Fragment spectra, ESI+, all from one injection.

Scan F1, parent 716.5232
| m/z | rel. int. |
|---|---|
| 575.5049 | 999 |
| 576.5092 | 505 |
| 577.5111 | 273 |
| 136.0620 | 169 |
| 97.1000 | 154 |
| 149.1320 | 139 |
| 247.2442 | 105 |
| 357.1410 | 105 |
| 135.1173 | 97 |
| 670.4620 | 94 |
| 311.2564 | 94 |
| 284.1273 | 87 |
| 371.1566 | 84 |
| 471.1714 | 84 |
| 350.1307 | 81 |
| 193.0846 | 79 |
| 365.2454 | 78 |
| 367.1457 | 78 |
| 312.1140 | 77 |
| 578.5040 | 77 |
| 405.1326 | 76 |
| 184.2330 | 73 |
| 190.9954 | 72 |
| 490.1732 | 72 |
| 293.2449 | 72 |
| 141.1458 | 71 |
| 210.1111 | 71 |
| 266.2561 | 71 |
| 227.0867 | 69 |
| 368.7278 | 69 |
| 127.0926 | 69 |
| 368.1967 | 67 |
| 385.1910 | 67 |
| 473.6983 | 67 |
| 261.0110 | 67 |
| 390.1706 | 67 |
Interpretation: phosphatidylethanolamine; PE 34:2; C39H74NO8P; [M+H]+. Only the total of carbons and double bonds is known. Retention 10.4 min.
Peaks: 576.5092 = C33H71NO4P+; 575.5049 = C37H67O4+; 311.2564 = C19H35O3+; 293.2449 = C19H33O2+; 247.2442 = C18H31+; 227.0867 = C18H11+; 210.1111 = C11H16NO3+; 193.0846 = C11H13O3+; 149.1320 = C11H17+; 136.0620 = C4H10NO4+; 135.1173 = C10H15+; 97.1000 = C7H13+

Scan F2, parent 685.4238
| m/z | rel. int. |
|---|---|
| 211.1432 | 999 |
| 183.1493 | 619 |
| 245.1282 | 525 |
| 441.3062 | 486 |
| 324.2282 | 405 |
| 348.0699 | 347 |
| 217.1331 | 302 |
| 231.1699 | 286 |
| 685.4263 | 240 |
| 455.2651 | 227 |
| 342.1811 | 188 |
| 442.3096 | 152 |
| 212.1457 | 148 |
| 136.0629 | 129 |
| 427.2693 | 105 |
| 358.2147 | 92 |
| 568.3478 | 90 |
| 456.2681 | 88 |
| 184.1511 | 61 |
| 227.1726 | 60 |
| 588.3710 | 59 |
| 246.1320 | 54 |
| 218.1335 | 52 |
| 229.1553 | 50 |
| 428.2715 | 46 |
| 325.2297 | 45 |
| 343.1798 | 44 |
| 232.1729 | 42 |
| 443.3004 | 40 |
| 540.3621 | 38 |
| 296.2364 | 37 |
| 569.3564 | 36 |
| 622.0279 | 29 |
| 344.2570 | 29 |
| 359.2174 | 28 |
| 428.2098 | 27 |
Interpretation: Likely formula C36H56N6O7 ([M+H]+, ion C36H57N6O7+). Class: Polypeptides. (p = 0.98). Retention 9.1 min.
Chance of each structure for C36H56N6O7 [M+H]+: CCC(C)C(NC(=O)C(NC(=O)C1CCCN1C(=O)C(Cc1ccccc1)NC(=O)C1CCCN1)C(C)CC)C(=O)NC(C(=O)O)C(C)C, p=0.13; CCC(C)C(NC(=O)C1CCCN1C(=O)C(Cc1ccccc1)NC(=O)C1CCCN1)C(=O)NC(CC(C)C)C(=O)NC(C(=O)O)C(C)C (in silico), p=0.03; something else, p=0.84
Peaks: 685.4263 = C36H57N6O7+ precursor; 568.3478 = C31H46N5O5+; 324.2282 = C17H30N3O3+; 245.1282 = C14H17N2O2+; 231.1699 = C11H23N2O3+; 229.1553 = C11H21N2O3+; 217.1331 = C13H17N2O+; 211.1432 = C11H19N2O2+; 183.1493 = C10H19N2O+; 136.0629 = C5H6N5+

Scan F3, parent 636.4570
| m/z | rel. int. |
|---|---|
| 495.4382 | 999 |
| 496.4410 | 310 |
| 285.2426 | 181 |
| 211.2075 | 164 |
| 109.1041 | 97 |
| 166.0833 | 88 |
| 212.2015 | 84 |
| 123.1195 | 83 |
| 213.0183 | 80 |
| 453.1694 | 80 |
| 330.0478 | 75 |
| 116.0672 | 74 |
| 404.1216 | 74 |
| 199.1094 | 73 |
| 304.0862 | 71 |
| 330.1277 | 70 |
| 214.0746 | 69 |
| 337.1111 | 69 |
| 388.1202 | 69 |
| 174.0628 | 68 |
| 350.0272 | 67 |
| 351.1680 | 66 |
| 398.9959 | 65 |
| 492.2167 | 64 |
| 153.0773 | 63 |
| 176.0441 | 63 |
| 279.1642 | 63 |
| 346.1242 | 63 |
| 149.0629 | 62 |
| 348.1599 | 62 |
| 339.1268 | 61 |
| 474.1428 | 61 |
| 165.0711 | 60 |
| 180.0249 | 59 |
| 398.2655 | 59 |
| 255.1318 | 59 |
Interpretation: PE 28:0, C33H66NO8P, [M+H]+; phosphatidylethanolamine by its class-specific fragments. Retention 10.3 min.
Peaks: 495.4382 = C31H59O4+; 398.2655 = C18H41NO6P+; 285.2426 = C17H33O3+; 212.2015 = C13H26NO+; 211.2075 = C14H27O+; 165.0711 = C13H9+; 153.0773 = C5H13O5+

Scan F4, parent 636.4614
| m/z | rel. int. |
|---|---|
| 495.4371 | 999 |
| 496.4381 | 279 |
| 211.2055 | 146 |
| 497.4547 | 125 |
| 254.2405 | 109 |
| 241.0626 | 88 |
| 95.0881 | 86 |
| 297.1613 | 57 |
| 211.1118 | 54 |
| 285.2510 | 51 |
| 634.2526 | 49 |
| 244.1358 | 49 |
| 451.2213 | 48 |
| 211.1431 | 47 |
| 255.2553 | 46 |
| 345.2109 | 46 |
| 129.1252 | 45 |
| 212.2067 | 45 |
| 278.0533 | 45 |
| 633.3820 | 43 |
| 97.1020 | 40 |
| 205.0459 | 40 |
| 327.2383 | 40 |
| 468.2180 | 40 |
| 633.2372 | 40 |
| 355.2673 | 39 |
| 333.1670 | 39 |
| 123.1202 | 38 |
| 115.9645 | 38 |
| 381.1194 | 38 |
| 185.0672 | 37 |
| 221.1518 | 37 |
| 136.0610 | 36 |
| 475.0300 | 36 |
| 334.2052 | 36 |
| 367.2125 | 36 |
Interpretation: PE 28:0, C33H66NO8P, [M+H]+; phosphatidylethanolamine by its class-specific fragments. Retention 10.6 min.
Peaks: 497.4547 = C31H61O4+; 495.4371 = C31H59O4+; 244.1358 = C15H18NO2+; 211.2055 = C14H27O+; 205.0459 = C4H14O7P+; 97.1020 = C7H13+

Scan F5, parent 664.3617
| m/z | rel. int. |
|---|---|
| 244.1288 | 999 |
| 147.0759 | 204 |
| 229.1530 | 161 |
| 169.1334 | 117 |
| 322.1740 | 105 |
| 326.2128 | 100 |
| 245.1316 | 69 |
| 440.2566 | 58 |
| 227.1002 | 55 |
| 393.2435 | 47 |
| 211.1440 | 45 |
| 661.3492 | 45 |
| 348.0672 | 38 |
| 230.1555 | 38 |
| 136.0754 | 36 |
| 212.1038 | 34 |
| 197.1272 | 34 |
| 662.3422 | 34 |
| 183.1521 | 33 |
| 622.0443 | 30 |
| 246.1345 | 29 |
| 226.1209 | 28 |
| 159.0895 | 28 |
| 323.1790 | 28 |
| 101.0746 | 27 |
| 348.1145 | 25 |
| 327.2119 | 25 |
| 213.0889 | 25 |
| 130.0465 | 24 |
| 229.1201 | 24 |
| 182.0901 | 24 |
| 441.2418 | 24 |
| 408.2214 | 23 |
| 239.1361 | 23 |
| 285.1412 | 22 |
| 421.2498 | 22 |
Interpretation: Unknown. Retention 9.3 min.

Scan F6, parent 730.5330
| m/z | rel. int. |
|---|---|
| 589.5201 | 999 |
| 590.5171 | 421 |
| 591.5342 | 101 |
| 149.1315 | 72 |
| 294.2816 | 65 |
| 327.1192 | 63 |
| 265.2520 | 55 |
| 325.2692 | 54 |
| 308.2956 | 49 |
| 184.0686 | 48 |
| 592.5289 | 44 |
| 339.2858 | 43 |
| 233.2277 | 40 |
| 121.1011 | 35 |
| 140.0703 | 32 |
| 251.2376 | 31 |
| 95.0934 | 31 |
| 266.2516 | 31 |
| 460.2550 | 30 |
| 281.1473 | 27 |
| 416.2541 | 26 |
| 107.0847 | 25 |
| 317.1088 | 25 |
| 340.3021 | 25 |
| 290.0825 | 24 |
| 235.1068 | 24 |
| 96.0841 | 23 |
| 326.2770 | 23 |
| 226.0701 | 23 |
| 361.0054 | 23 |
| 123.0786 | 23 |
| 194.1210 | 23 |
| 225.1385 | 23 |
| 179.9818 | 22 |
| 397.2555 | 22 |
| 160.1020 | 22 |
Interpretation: Likely formula C40H76NO8P ([M+H]+, ion C40H77NO8P+). (p = 0.94). Retention 11.0 min.
Peaks: 592.5289 = C37H70NO4+; 591.5342 = C38H71O4+; 590.5171 = C37H68NO4+; 589.5201 = C38H69O4+; 339.2858 = C21H39O3+; 308.2956 = C20H38NO+; 294.2816 = C19H36NO+; 265.2520 = C18H33O+; 233.2277 = C17H29+; 149.1315 = C11H17+

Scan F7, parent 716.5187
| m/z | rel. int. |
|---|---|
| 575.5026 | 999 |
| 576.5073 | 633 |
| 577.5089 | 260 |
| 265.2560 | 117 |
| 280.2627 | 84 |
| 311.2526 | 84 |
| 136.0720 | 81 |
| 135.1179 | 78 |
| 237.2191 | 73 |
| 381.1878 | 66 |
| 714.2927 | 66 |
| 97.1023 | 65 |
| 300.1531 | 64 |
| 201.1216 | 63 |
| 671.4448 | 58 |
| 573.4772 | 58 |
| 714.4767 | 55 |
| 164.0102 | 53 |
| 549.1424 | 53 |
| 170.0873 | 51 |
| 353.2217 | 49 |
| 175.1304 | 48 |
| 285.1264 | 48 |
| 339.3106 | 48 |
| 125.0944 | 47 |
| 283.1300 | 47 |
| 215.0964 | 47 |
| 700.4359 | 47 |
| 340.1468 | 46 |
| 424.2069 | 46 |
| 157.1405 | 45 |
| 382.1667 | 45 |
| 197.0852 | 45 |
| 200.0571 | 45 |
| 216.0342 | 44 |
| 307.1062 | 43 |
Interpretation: Fragments are those of a phosphatidylethanolamine. Mass fits PE 34:2, C39H74NO8P, as [M+H]+. Retention 10.5 min.
Peaks: 576.5073 = C33H71NO4P+; 575.5026 = C37H67O4+; 424.2069 = C18H35NO8P+; 353.2217 = C20H34O3P+; 280.2627 = C18H34NO+; 237.2191 = C16H29O+; 200.0571 = C8H10NO5+; 164.0102 = C4H7NO4P+; 135.1179 = C10H15+; 125.0944 = C8H13O+; 97.1023 = C7H13+

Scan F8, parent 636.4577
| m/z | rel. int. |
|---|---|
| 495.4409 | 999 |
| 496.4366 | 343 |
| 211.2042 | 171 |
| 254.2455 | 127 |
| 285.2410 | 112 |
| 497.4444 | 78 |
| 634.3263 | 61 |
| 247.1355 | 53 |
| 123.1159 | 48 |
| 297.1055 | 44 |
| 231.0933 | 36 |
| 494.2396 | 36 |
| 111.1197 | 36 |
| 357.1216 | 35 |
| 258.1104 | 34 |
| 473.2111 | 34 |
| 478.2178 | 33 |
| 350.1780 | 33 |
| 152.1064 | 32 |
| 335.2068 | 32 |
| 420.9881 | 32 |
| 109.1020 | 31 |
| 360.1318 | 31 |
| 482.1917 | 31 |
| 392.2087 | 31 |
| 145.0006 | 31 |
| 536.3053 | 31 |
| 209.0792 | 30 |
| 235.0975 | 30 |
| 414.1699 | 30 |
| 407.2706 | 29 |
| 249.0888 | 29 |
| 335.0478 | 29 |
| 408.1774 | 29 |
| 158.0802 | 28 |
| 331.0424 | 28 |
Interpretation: [M+H]+ of PE 28:0, C33H66NO8P (rule-based lipid annotation). Sum composition; the individual chains are not resolved. Retention 10.5 min.
Peaks: 496.4366 = C30H58NO4+; 495.4409 = C31H59O4+; 285.2410 = C17H33O3+; 254.2455 = C16H32NO+; 211.2042 = C14H27O+; 123.1159 = C9H15+

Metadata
Organism listed for the study: Colostethus panamansis
MS platform: maXis
Medium: R2A broth
Extract: ethyl acetate
Setting: ventral skin
Dataset: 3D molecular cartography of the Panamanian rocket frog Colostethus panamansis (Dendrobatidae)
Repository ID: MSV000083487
